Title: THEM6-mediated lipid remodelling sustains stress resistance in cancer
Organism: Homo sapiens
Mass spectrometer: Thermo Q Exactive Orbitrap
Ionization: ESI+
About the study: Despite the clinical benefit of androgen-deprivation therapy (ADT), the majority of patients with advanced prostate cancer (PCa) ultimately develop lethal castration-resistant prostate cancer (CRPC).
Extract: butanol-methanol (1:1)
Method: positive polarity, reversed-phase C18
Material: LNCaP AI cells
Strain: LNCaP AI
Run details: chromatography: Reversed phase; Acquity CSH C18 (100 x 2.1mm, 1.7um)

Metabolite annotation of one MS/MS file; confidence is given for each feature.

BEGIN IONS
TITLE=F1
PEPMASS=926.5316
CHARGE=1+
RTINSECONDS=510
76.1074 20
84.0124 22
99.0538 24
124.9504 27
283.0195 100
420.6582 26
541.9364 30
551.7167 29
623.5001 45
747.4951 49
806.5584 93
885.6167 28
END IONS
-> No annotation.

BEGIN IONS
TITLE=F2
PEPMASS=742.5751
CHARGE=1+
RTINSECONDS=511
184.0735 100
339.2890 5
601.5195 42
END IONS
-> [M+H]+ of PC O-34:3, C42H80NO7P (rule-based lipid annotation). Sum composition; the individual chains are not resolved.
Annotated peaks: 601.5195 C39H69O4+; 339.2890 C21H39O3+; 184.0735 C5H15NO4P+

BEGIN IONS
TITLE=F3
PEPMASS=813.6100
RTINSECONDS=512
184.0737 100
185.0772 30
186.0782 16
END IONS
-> Unassigned.

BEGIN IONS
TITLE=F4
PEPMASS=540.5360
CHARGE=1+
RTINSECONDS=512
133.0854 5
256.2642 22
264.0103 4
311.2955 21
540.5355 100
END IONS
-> Ion formula C34H70NO3+; adduct and structure open. Estimated probability 0.96.
Annotated peaks: 540.5355 precursor; 311.2955 C20H39O2+; 256.2642 C16H34NO+

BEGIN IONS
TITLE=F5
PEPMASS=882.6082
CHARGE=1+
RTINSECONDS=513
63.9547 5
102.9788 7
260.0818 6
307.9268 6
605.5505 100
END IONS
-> Fragments are those of a phosphatidylinositol. Mass fits PI 36:1, C45H85O13P, as [M+NH4]+. Only the total of carbons and double bonds is known.
Annotated peaks: 605.5505 C39H73O4+

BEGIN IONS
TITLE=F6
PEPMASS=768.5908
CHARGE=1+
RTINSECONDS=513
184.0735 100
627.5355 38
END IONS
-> ether phosphatidylcholine; PC O-36:4; C44H82NO7P; [M+H]+. Sum composition; the individual chains are not resolved.
Annotated peaks: 627.5355 C41H71O4+; 184.0735 C5H15NO4P+

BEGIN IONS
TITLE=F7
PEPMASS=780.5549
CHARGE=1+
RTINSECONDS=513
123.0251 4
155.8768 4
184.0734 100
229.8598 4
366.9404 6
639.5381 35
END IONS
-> Ion formula C42H80NNaO8P+; adduct and structure open. Class: Glycerophospholipids. This ion alone may not settle the call. Estimated probability 0.96.

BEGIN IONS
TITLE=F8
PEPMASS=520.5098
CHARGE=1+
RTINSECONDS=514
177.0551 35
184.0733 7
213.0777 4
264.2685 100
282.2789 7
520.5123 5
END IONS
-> Cer 18:1;O2/16:0, C34H67NO3, [M+H-H2O]+; ceramide by its class-specific fragments. Double-bond positions are not determined.
Annotated peaks: 520.5123 precursor; 282.2789 C18H36NO+; 264.2685 C18H34N+
